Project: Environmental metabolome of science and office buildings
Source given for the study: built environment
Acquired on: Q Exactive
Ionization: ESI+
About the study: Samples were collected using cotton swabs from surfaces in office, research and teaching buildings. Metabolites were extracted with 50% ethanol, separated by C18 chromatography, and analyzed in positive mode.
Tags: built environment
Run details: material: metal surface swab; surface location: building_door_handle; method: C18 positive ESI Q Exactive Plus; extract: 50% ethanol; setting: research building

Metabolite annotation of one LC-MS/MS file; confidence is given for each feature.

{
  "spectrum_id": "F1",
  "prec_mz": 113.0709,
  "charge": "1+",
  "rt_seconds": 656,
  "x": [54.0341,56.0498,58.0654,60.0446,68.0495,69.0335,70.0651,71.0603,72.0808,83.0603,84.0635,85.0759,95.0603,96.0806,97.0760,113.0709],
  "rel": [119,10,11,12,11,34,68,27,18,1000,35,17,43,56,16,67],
  "label": ["C3H4N+ (loss of C2H5NO)","","","","","","C4H8N+ (loss of HNCO)","","","C4H7N2+ (loss of CH2O)","","","C5H7N2+ (loss of H2O)","","","precursor"]
}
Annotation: Composition C5H9N2O+; not identified further.

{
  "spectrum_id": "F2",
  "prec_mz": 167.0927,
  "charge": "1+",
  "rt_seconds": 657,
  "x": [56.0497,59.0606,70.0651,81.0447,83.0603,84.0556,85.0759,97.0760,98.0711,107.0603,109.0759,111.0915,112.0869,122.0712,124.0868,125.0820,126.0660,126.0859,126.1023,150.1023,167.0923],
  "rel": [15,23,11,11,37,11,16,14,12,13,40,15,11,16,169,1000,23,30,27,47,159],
  "label": ["","","","","","","","","","","","","","","C6H10N3+ (loss of HNCO)","C5H9N4+ (loss of C2H2O)","","","","","precursor"]
}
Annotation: Likely formula C7H10N4O ([M+H]+, ion C7H11N4O+). Class: Organonitrogen compounds.
Possible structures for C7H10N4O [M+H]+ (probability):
  CC(=O)Nc1nc(C)nc(C)n1 (in silico) 0.06
  CC(=O)Nc1nnc(C)c(C)n1 (in silico) 0.05
  N-[6-(methylamino)pyrimidin-4-yl]acetamide, CNc1cc(NC(C)=O)ncn1 0.04
  something else 0.85

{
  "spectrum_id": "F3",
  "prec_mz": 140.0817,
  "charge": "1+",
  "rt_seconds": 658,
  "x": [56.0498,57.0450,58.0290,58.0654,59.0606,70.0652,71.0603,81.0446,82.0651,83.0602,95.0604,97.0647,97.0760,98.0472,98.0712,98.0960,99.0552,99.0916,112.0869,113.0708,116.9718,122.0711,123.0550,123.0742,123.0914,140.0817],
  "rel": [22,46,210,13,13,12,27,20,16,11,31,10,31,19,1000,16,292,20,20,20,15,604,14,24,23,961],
  "label": ["","C2H5N2+ (loss of C4H5NO)","C2H4NO+ (loss of C4H6N2)","","","","","","","","","","","","C4H8N3+ (loss of C2H2O)","","C4H7N2O+ (loss of C2H3N)","","","","","C6H8N3+ (loss of H2O)","","","","precursor"]
}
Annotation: Likely formula C6H9N3O ([M+H]+, ion C6H10N3O+).

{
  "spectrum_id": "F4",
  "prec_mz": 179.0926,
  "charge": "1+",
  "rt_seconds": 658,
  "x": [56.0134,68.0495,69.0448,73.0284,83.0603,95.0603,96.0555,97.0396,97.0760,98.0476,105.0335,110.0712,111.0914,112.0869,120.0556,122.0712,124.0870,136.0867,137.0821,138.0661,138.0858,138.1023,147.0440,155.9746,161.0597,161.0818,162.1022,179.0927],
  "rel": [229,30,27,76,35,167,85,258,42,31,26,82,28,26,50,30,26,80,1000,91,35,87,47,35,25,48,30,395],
  "label": ["C2H2NO+","","","","","C5H7N2+ (loss of C3H4N2O)","C4H6N3+ (loss of C4H5NO)","C4H5N2O+ (loss of C4H6N2)","C5H9N2+ (loss of C3H2N2O)","","","C5H8N3+ (loss of C3H3NO)","","","C6H6N3+ (loss of C2H5NO)","","","C7H10N3+ (loss of HNCO)","C6H9N4+ (loss of C2H2O)","C6H8N3O+ (loss of C2H3N)","","","","","","C8H9N4+ (loss of H2O)","","precursor"]
}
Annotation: Composition C8H11N4O+; not identified further.

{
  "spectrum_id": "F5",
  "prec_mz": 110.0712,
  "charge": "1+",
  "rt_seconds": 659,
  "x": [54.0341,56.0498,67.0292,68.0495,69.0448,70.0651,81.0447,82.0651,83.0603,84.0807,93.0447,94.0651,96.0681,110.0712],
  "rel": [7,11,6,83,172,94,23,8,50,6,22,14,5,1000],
  "label": ["","C3H6N+ (loss of C2H2N2)","","C4H6N+ (loss of CH2N2)","C3H5N2+ (loss of C2H3N)","C4H8N+ (loss of CN2)","C4H5N2+ (loss of CH3N)","","C4H7N2+ (loss of HCN)","","C5H5N2+ (loss of NH3)","","","precursor"]
}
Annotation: Composition C5H8N3+; not identified further.

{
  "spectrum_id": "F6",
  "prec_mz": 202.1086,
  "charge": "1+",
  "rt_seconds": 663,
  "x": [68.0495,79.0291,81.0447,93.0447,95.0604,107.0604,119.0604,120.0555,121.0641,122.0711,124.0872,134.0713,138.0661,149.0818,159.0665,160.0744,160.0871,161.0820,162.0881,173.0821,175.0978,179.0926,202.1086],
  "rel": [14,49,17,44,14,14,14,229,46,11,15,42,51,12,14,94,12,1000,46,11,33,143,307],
  "label": ["","C4H3N2+","","C5H5N2+","","","","C6H6N3+ (loss of C4H6N2)","","","","C7H8N3+ (loss of C3H4N2)","","","","","","C8H9N4+ (loss of C2H3N)","","","","","precursor"]
}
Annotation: Composition C10H12N5+; not identified further.

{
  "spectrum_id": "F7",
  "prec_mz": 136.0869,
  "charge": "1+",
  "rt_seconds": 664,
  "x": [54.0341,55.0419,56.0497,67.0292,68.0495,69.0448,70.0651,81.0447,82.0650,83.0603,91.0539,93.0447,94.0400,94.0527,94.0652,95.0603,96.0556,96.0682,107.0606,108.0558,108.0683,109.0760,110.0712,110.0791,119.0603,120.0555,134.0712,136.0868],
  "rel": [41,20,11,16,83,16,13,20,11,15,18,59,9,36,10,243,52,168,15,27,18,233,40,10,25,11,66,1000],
  "label": ["C3H4N+ (loss of C4H6N2)","","C3H6N+ (loss of C4H4N2)","C3H3N2+ (loss of C4H7N)","C4H6N+ (loss of C3H4N2)","C3H5N2+ (loss of C4H5N)","C4H8N+ (loss of C3H2N2)","C4H5N2+ (loss of C3H5N)","C5H8N+ (loss of C2H2N2)","C4H7N2+ (loss of C3H3N)","","C5H5N2+ (loss of C2H5N)","","C5H6N2+•","C6H8N+ (loss of CH2N2)","C5H7N2+ (loss of C2H3N)","C4H6N3+ (loss of C3H4)","","C6H7N2+ (loss of CH3N)","C5H6N3+ (loss of C2H4)","","C6H9N2+ (loss of HCN)","C5H8N3+ (loss of C2H2)","","C7H7N2+ (loss of NH3)","C6H6N3+ (loss of CH4)","","precursor"]
}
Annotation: Composition C7H10N3+; not identified further.

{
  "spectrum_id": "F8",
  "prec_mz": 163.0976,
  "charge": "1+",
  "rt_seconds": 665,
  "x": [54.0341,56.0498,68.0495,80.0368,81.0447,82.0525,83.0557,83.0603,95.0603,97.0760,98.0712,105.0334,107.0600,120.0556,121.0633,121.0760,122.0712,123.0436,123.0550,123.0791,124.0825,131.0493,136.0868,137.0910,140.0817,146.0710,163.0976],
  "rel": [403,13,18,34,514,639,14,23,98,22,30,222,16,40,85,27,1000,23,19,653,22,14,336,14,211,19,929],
  "label": ["C3H4N+","","","","C4H5N2+ (loss of C4H6N2)","","","","C5H7N2+ (loss of C3H4N2)","","","","","C6H6N3+ (loss of C2H5N)","","","C6H8N3+ (loss of C2H3N)","","","C6H9N3+•","","","C7H10N3+ (loss of HCN)","","","","precursor"]
}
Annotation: Composition C8H11N4+; not identified further.

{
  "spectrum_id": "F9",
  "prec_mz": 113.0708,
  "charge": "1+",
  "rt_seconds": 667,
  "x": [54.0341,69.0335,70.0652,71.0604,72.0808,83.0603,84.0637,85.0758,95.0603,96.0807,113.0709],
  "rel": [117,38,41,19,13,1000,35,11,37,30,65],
  "label": ["C3H4N+ (loss of C2H5NO)","","C4H8N+ (loss of HNCO)","","","C4H7N2+ (loss of CH2O)","","","","","precursor"]
}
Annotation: Composition C5H9N2O+; not identified further.
Possible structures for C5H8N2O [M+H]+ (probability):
  2H-pyrimidin-1-ylmethanol, OCN1C=CC=NC1 0.24
  N#CCCN1COC1 (in silico) 0.03
  something else 0.73

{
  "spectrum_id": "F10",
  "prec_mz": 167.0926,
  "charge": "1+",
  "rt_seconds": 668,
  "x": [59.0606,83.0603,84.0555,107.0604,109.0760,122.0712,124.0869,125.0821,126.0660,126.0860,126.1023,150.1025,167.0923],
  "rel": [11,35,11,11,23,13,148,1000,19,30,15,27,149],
  "label": ["","","","","","","C6H10N3+ (loss of HNCO)","C5H9N4+ (loss of C2H2O)","","","","","precursor"]
}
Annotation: Composition C7H11N4O+; not identified further. Class: Organonitrogen compounds.

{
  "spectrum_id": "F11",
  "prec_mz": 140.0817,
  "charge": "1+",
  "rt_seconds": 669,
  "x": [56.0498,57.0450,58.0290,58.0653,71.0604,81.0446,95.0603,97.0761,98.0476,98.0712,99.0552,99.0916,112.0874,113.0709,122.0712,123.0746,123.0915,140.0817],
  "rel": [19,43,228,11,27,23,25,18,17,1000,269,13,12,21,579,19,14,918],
  "label": ["","C2H5N2+ (loss of C4H5NO)","C2H4NO+ (loss of C4H6N2)","","","","","","","C4H8N3+ (loss of C2H2O)","C4H7N2O+ (loss of C2H3N)","","","","C6H8N3+ (loss of H2O)","","","precursor"]
}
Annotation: Composition C6H10N3O+; not identified further.

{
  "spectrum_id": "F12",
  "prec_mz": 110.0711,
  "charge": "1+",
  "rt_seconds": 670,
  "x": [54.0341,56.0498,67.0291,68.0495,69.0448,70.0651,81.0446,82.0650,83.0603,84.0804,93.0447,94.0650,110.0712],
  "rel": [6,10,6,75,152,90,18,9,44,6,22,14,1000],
  "label": ["","C3H6N+ (loss of C2H2N2)","","C4H6N+ (loss of CH2N2)","C3H5N2+ (loss of C2H3N)","C4H8N+ (loss of CN2)","C4H5N2+ (loss of CH3N)","","C4H7N2+ (loss of HCN)","","C5H5N2+ (loss of NH3)","","precursor"]
}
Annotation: Composition C5H8N3+; not identified further.

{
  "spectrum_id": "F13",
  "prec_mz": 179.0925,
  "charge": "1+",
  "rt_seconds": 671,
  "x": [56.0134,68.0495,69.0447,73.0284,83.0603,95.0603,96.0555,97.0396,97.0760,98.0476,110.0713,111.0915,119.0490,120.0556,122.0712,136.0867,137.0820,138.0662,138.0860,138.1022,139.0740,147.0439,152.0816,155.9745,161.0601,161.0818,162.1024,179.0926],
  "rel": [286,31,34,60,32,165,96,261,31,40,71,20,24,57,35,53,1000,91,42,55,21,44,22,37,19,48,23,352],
  "label": ["C2H2NO+","","","","","C5H7N2+ (loss of C3H4N2O)","C4H6N3+ (loss of C4H5NO)","C4H5N2O+ (loss of C4H6N2)","","","C5H8N3+ (loss of C3H3NO)","","","C6H6N3+ (loss of C2H5NO)","","C7H10N3+ (loss of HNCO)","C6H9N4+ (loss of C2H2O)","C6H8N3O+ (loss of C2H3N)","","","","","","","","C8H9N4+ (loss of H2O)","","precursor"]
}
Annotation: Composition C8H11N4O+; not identified further.

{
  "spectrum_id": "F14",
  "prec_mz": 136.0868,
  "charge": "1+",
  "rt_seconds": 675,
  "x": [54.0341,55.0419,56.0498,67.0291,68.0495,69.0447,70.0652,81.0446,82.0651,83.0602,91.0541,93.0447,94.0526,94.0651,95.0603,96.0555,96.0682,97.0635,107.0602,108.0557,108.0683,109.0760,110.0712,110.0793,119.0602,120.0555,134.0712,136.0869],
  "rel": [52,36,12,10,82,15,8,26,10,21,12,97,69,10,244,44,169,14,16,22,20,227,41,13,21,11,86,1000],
  "label": ["C3H4N+ (loss of C4H6N2)","","C3H6N+ (loss of C4H4N2)","C3H3N2+ (loss of C4H7N)","C4H6N+ (loss of C3H4N2)","C3H5N2+ (loss of C4H5N)","","C4H5N2+ (loss of C3H5N)","","C4H7N2+ (loss of C3H3N)","","C5H5N2+ (loss of C2H5N)","C5H6N2+•","C6H8N+ (loss of CH2N2)","C5H7N2+ (loss of C2H3N)","C4H6N3+ (loss of C3H4)","","","C6H7N2+ (loss of CH3N)","C5H6N3+ (loss of C2H4)","","C6H9N2+ (loss of HCN)","C5H8N3+ (loss of C2H2)","","C7H7N2+ (loss of NH3)","C6H6N3+ (loss of CH4)","","precursor"]
}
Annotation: Composition C7H10N3+; not identified further.

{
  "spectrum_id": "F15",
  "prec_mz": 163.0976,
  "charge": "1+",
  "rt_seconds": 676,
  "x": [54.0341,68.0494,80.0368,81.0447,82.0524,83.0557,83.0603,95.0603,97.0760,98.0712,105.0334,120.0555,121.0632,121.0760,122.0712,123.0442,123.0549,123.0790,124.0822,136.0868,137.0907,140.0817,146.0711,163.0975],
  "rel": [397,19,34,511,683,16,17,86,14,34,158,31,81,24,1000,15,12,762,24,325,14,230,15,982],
  "label": ["C3H4N+","","","C4H5N2+ (loss of C4H6N2)","","","","C5H7N2+ (loss of C3H4N2)","","","","","","","C6H8N3+ (loss of C2H3N)","","","C6H9N3+•","","C7H10N3+ (loss of HCN)","","","","precursor"]
}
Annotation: Composition C8H11N4+; not identified further.

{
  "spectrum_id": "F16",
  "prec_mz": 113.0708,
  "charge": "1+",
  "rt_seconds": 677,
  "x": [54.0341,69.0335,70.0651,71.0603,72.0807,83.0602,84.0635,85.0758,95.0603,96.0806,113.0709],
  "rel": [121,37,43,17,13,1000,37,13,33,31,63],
  "label": ["C3H4N+ (loss of C2H5NO)","","C4H8N+ (loss of HNCO)","","","C4H7N2+ (loss of CH2O)","","","","","precursor"]
}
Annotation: Composition C5H9N2O+; not identified further.
Possible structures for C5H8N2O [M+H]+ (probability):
  2H-pyrimidin-1-ylmethanol, OCN1C=CC=NC1 0.24
  N#CCCN1COC1 (in silico) 0.03
  something else 0.73

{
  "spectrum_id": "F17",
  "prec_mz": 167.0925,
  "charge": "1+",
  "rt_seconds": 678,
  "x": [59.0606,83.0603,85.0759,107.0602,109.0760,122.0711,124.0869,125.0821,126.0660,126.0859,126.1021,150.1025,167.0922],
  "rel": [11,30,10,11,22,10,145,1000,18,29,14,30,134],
  "label": ["","","","","","","C6H10N3+ (loss of HNCO)","C5H9N4+ (loss of C2H2O)","","","","","precursor"]
}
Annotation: Composition C7H11N4O+; not identified further.

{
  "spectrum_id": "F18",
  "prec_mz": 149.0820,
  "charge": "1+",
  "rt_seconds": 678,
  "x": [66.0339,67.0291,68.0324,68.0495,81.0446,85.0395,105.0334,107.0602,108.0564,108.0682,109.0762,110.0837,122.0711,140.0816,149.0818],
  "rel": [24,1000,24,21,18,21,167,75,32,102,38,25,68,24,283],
  "label": ["","C3H3N2+ (loss of C4H6N2)","","","","","","C6H7N2+ (loss of CH2N2)","","C6H8N2+•","","","C6H8N3+ (loss of HCN)","","precursor"]
}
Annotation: Composition C7H9N4+; not identified further.

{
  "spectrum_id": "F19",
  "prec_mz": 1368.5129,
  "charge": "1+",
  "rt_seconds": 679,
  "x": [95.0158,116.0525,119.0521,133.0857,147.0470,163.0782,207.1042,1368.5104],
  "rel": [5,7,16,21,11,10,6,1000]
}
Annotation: Unknown.

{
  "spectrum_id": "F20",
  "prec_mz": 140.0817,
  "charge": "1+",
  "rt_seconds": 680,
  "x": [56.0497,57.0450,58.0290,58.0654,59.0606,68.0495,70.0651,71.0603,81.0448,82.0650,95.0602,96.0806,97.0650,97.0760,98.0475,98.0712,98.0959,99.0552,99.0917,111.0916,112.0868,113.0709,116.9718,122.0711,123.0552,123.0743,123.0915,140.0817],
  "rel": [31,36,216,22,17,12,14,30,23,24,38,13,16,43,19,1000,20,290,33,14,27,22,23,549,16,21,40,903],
  "label": ["","","C2H4NO+ (loss of C4H6N2)","","","","","","","","","","","C5H9N2+ (loss of HNCO)","","C4H8N3+ (loss of C2H2O)","","C4H7N2O+ (loss of C2H3N)","","","","","","C6H8N3+ (loss of H2O)","","","","precursor"]
}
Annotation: Likely formula C6H9N3O ([M+H]+, ion C6H10N3O+).

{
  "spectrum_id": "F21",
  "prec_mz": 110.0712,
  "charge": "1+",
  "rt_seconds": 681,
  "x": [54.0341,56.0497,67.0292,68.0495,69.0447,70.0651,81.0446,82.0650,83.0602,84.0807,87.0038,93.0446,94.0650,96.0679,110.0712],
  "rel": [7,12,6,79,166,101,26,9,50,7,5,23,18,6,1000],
  "label": ["C3H4N+ (loss of C2H4N2)","C3H6N+ (loss of C2H2N2)","","C4H6N+ (loss of CH2N2)","C3H5N2+ (loss of C2H3N)","C4H8N+ (loss of CN2)","C4H5N2+ (loss of CH3N)","","C4H7N2+ (loss of HCN)","","","C5H5N2+ (loss of NH3)","","","precursor"]
}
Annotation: Composition C5H8N3+; not identified further. May be an in-source fragment.

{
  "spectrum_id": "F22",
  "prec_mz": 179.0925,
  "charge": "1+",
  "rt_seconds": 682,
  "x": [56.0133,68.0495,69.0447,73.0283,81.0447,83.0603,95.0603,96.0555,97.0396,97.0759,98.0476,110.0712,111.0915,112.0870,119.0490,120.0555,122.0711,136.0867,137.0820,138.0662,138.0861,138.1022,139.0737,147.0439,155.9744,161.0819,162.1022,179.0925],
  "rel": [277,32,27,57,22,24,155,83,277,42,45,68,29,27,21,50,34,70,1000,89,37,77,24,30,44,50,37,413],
  "label": ["C2H2NO+","","","","","","C5H7N2+ (loss of C3H4N2O)","C4H6N3+ (loss of C4H5NO)","C4H5N2O+ (loss of C4H6N2)","C5H9N2+ (loss of C3H2N2O)","","C5H8N3+ (loss of C3H3NO)","","","","C6H6N3+ (loss of C2H5NO)","","C7H10N3+ (loss of HNCO)","C6H9N4+ (loss of C2H2O)","C6H8N3O+ (loss of C2H3N)","","","","","","C8H9N4+ (loss of H2O)","","precursor"]
}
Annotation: Composition C8H11N4O+; not identified further.
